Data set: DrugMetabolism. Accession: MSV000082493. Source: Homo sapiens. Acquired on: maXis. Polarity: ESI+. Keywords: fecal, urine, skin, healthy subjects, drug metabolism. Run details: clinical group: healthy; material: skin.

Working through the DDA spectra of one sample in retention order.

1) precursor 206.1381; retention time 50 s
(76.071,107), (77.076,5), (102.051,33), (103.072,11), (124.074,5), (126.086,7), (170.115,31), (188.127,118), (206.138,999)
[M+H]+ of Dexpanthenol (C9H19NO4); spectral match. CC(C)(CO)C(O)C(=O)NCCCO.
Peak formulas, by exact mass: m/z 124.074 C7H10NO+ loss of C2H10O3; m/z 170.115 C9H16NO2+ loss of 2 H2O; m/z 188.127 C9H18NO3+ loss of H2O; m/z 206.138 C9H20NO4+ (precursor)

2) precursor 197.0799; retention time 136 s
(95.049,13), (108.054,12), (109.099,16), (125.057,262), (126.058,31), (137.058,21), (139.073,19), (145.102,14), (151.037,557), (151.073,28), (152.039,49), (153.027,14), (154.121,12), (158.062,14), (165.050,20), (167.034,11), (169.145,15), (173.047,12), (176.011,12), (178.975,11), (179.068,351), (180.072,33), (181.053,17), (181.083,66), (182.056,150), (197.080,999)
The ion is C10H13O4+.
Peak formulas, by exact mass: m/z 125.057 C7H9O2+ loss of C3H4O2; m/z 151.037 C8H7O3+ loss of C2H6O; m/z 151.073 C9H11O2+ loss of CH2O2; m/z 179.068 C10H11O3+ loss of H2O; m/z 197.080 C10H13O4+ (precursor)

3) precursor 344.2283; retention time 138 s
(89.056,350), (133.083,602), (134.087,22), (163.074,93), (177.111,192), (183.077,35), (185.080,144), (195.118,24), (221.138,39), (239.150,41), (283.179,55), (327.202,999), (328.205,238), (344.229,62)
Best structure, with high confidence: heptaethylene glycol, OCCOCCOCCOCCOCCOCCOCCO (C14H30O8, [M+NH4]+).
Peak formulas, by exact mass: m/z 133.083 C6H13O3+ (piece *CCOCCOCCO); m/z 163.074 C10H11O2+; m/z 177.111 C8H17O4+ (piece *CCOCCOCCOCCO); m/z 185.080 C9H13O4+; m/z 327.202 C14H31O8+ loss of NH3; m/z 344.229 C14H34NO8+ (precursor)
Structure candidates for C14H30O8 [M+NH4]+, most likely first: heptaethylene glycol, OCCOCCOCCOCCOCCOCCOCCO 0.97; not listed 0.03

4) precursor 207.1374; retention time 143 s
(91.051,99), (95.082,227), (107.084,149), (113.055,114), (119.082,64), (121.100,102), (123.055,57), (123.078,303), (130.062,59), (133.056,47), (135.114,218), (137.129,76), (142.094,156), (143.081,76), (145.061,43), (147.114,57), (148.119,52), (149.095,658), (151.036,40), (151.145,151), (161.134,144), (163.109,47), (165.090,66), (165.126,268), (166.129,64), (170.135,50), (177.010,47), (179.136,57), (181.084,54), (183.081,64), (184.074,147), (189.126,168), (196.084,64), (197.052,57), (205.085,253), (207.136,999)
The ion is C13H19O2+.
Peak formulas, by exact mass: m/z 107.084 C8H11+; m/z 121.100 C9H13+ loss of C4H6O2; m/z 123.078 C8H11O+ loss of C5H8O; m/z 135.114 C10H15+ loss of C3H4O2; m/z 149.095 C10H13O+ loss of C3H6O; m/z 151.145 C11H19+ loss of C2O2; m/z 163.109 C11H15O+ loss of C2H4O; m/z 165.090 C10H13O2+ loss of C3H6; m/z 165.126 C11H17O+ loss of C2H2O; m/z 189.126 C13H17O+ loss of H2O; m/z 207.136 C13H19O2+ (precursor)
Structure candidates for C13H18O2 [M+H]+, most likely first: 4-Oxo-b-ionone, CC(=O)C=CC1=C(C)C(=O)CCC1(C)C 0.38; CC1=C2CC(C)CC(=O)C2(C)CCC1=O 0.09; CC1=C(C2(C)CC2)C(=O)CC(C)(C)C1=O 0.06; not listed 0.47

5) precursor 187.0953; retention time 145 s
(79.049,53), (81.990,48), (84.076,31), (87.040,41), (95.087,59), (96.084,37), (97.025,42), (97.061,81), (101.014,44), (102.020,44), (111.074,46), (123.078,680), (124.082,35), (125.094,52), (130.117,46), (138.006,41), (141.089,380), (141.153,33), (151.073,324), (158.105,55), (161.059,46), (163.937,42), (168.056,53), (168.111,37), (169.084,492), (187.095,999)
Ion C9H15O4+, likely [M+H]+ of C9H14O4; structure open.
Peak formulas, by exact mass: m/z 123.078 C8H11O+ loss of CH2O2 + H2O; m/z 125.094 C8H13O+ loss of CH2O3; m/z 141.089 C8H13O2+ loss of CH2O2; m/z 151.073 C9H11O2+ loss of 2 H2O; m/z 169.084 C9H13O3+ loss of H2O; m/z 187.095 C9H15O4+ (precursor)

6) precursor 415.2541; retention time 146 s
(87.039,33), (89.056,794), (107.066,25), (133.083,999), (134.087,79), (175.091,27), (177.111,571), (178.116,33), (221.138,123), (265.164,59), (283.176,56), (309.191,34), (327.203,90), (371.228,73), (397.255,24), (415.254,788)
[M+H]+, C18H38O10, C(COCCOCCOCCO)OCCOCCOCCOCCOCCO, Nonaethylene glycol [level 2].
Peak formulas, by exact mass: m/z 133.083 C6H13O3+ (piece *CCOCCOCCO); m/z 177.111 C8H17O4+ (piece *CCOCCOCCOCCO); m/z 221.138 C10H21O5+ (piece *CCOCCOCCOCCOCCO); m/z 265.164 C12H25O6+ (piece *CCOCCOCCOCCOCCOCCO); m/z 309.191 C14H29O7+ (piece *CCOCCOCCOCCOCCOCCOCCO); m/z 371.228 C16H35O9+ loss of C2H4O; m/z 415.254 C18H39O10+ (precursor)

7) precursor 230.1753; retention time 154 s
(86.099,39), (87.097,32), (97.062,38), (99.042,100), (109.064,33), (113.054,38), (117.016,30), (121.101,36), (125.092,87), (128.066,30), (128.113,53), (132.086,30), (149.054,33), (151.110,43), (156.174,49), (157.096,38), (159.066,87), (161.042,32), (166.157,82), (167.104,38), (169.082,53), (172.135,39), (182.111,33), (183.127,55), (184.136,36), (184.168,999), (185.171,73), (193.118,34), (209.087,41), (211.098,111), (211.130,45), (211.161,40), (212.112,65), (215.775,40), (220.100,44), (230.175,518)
Ion C12H24NO3+, likely [M+H]+ of C12H23NO3; structure open. Class: Carboxylic acids and derivatives.
Peak formulas, by exact mass: m/z 151.110 C10H15O+ loss of C2H9NO2; m/z 156.174 C10H22N+ loss of C2H2O3; m/z 166.157 C11H20N+ loss of CH2O2 + H2O; m/z 184.168 C11H22NO+ loss of CH2O2; m/z 230.175 C12H24NO3+ (precursor)

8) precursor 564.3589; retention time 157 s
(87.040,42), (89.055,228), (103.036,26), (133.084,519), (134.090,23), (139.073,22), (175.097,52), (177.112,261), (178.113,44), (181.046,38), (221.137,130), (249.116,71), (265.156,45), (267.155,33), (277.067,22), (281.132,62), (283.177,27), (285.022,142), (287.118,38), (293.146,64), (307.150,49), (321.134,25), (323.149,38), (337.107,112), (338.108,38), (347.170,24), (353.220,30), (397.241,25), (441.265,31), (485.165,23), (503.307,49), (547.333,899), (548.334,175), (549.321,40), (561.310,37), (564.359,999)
Best structure, with high confidence: dodecaethylene glycol, OCCOCCOCCOCCOCCOCCOCCOCCOCCOCCOCCOCCO (C24H50O13, [M+NH4]+). Class: Organooxygen compounds.
Peak formulas, by exact mass: m/z 133.084 C6H13O3+ (piece *CCOCCOCCO); m/z 177.112 C8H17O4+ (piece *CCOCCOCCOCCO); m/z 181.046 C9H9O4+; m/z 221.137 C10H21O5+ (piece *CCOCCOCCOCCOCCO); m/z 265.156 C19H21O+; m/z 307.150 C17H23O5+; m/z 503.307 C22H47O12+ (piece *OCCOCCOCCOCCOCCOCCOCCOCCOCCOCCOCCO); m/z 547.333 C24H51O13+ loss of NH3; m/z 564.359 C24H54NO13+ (precursor)
Structure candidates for C24H50O13 [M+NH4]+, most likely first: dodecaethylene glycol, OCCOCCOCCOCCOCCOCCOCCOCCOCCOCCOCCOCCO 0.93; not listed 0.07

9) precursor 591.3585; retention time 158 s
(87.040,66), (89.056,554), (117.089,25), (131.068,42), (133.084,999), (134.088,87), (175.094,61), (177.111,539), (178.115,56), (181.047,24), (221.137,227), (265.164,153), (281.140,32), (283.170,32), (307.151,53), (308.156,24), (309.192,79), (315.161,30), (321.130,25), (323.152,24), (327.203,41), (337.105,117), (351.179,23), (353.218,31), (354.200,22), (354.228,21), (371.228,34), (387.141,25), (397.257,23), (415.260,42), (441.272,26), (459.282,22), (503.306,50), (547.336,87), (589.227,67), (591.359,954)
Best structure, with high confidence: HO-PEG13-OH, OCCOCCOCCOCCOCCOCCOCCOCCOCCOCCOCCOCCOCCO (C26H54O14, [M+H]+).
Peak formulas, by exact mass: m/z 131.068 C6H11O3+; m/z 133.084 C6H13O3+ (piece *CCOCCOCCO); m/z 175.094 C8H15O4+; m/z 177.111 C8H17O4+ (piece *CCOCCOCCOCCO); m/z 221.137 C10H21O5+ (piece *CCOCCOCCOCCOCCO); m/z 265.164 C12H25O6+ (piece *CCOCCOCCOCCOCCOCCO); m/z 307.151 C17H23O5+; m/z 327.203 C14H31O8+ (piece *OCCOCCOCCOCCOCCOCCOCCO); m/z 503.306 C22H47O12+ (piece *OCCOCCOCCOCCOCCOCCOCCOCCOCCOCCOCCO); m/z 591.359 C26H55O14+ (precursor)
Structure candidates for C26H54O14 [M+H]+, most likely first: HO-PEG13-OH, OCCOCCOCCOCCOCCOCCOCCOCCOCCOCCOCCOCCOCCO 0.91; not listed 0.09

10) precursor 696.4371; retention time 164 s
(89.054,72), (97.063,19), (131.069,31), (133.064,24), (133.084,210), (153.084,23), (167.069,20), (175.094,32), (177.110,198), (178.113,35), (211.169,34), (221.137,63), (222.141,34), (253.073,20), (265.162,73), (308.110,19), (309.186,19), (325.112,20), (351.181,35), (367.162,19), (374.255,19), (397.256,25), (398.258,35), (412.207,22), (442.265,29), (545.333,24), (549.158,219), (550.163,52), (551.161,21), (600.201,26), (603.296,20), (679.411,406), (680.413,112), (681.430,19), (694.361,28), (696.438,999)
Best structure, with high confidence: HO-PEG15-OH, OCCOCCOCCOCCOCCOCCOCCOCCOCCOCCOCCOCCOCCOCCOCCO (C30H62O16, [M+NH4]+).
Peak formulas, by exact mass: m/z 97.063 C6H9O+; m/z 131.069 C6H11O3+; m/z 133.064 C9H9O+; m/z 133.084 C6H13O3+ (piece *CCOCCOCCO); m/z 167.069 C9H11O3+; m/z 175.094 C8H15O4+; m/z 177.110 C8H17O4+ (piece *CCOCCOCCOCCO); m/z 211.169 C13H23O2+; m/z 221.137 C10H21O5+ (piece *CCOCCOCCOCCOCCO); m/z 265.162 C12H25O6+ (piece *CCOCCOCCOCCOCCOCCO); m/z 308.110 C15H18NO6+; m/z 325.112 C12H21O10+; m/z 374.255 C19H36NO6+; m/z 679.411 C30H63O16+ loss of NH3; m/z 696.438 C30H66NO16+ (precursor)
Structure candidates for C30H62O16 [M+NH4]+, most likely first: HO-PEG15-OH, OCCOCCOCCOCCOCCOCCOCCOCCOCCOCCOCCOCCOCCOCCOCCO 1.00; not listed 0.00

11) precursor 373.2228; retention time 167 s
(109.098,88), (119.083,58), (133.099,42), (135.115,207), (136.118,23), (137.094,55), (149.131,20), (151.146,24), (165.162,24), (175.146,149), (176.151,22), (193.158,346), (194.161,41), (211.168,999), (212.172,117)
The ion is C19H33O7+.
Peak formulas, by exact mass: m/z 119.083 C9H11+; m/z 133.099 C10H13+; m/z 135.115 C10H15+; m/z 137.094 C9H13O+; m/z 175.146 C13H19+; m/z 193.158 C13H21O+; m/z 211.168 C13H23O2+

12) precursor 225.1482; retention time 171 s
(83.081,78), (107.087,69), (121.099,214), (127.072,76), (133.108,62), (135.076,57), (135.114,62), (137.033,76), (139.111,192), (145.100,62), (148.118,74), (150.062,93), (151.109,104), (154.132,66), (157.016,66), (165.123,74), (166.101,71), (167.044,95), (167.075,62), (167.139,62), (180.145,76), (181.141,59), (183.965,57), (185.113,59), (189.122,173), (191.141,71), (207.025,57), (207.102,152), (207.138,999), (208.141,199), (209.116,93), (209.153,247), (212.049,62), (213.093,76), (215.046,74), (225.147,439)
The ion is C13H21O3+.
Peak formulas, by exact mass: m/z 121.099 C9H13+; m/z 139.111 C9H15O+ loss of C4H6O2; m/z 145.100 C11H13+ loss of C2H8O3; m/z 151.109 C10H15O+ loss of C3H6O2; m/z 207.138 C13H19O2+ loss of H2O; m/z 209.116 C12H17O3+ loss of CH4; m/z 225.147 C13H21O3+ (precursor)

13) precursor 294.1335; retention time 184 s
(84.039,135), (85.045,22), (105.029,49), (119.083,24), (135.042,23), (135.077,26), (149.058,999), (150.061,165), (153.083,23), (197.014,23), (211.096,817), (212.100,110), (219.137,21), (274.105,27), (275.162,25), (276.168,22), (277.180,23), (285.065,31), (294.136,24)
The ion is C15H20NO5+. Class: Benzene and substituted derivatives.
Peak formulas, by exact mass: m/z 149.058 C9H9O2+; m/z 211.096 C11H15O4+ loss of C4H5NO

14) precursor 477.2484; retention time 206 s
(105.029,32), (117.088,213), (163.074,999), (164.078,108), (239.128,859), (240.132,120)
The ion is C26H37O8+.
Peak formulas, by exact mass: m/z 163.074 C10H11O2+; m/z 239.128 C13H19O4+

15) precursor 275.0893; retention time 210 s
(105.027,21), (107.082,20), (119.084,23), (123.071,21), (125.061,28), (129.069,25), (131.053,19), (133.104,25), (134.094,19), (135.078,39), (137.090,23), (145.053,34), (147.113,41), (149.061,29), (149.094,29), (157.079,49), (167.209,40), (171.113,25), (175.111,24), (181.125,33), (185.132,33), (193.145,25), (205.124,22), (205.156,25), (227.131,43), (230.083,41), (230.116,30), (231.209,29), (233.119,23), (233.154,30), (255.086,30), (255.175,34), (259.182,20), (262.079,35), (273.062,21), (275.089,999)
No annotation.

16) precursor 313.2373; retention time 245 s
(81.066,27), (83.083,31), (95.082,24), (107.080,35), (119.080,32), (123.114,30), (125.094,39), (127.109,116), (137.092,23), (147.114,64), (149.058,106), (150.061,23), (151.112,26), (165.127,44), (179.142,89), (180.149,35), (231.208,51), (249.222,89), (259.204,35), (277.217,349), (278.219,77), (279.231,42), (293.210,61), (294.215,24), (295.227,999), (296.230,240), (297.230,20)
Ion C18H33O4+, likely [M+H]+ of C18H32O4; structure open.
Peak formulas, by exact mass: m/z 127.109 C8H15O+; m/z 149.058 C9H9O2+; m/z 165.127 C11H17O+; m/z 179.142 C12H19O+; m/z 231.208 C17H27+ loss of CH6O4; m/z 277.217 C18H29O2+ loss of 2 H2O; m/z 295.227 C18H31O3+ loss of H2O

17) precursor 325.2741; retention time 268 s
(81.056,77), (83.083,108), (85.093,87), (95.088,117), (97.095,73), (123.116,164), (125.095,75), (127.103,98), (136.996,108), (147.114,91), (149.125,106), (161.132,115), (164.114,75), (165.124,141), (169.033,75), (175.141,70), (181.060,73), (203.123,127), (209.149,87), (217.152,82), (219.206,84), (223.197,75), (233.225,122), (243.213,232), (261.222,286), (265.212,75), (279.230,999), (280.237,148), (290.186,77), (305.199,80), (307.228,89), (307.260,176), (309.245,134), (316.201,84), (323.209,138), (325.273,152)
The ion is C20H37O3+.
Peak formulas, by exact mass: m/z 123.116 C9H15+; m/z 125.095 C8H13O+; m/z 147.114 C11H15+; m/z 161.132 C12H17+; m/z 233.225 C17H29+ loss of C3H8O3; m/z 261.222 C18H29O+ loss of C2H8O2; m/z 265.212 C17H29O2+ loss of C3H8O; m/z 279.230 C18H31O2+ loss of C2H6O; m/z 307.260 C20H35O2+ loss of H2O; m/z 325.273 C20H37O3+ (precursor)

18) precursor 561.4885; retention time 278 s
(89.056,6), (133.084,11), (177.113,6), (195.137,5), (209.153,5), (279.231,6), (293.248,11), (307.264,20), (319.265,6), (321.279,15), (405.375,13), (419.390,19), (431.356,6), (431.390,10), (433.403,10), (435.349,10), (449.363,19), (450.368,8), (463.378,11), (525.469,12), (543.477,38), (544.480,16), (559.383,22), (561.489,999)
The ion is C36H65O4+.
Peak formulas, by exact mass: m/z 195.137 C12H19O2+; m/z 209.153 C13H21O2+; m/z 279.231 C18H31O2+; m/z 293.248 C19H33O2+; m/z 307.264 C20H35O2+; m/z 321.279 C21H37O2+; m/z 419.390 C28H51O2+; m/z 431.390 C29H51O2+; m/z 433.403 C29H53O2+; m/z 435.349 C27H47O4+; m/z 449.363 C28H49O4+; m/z 463.378 C29H51O4+ loss of C7H14; m/z 543.477 C36H63O3+ loss of H2O; m/z 561.489 C36H65O4+ (precursor)
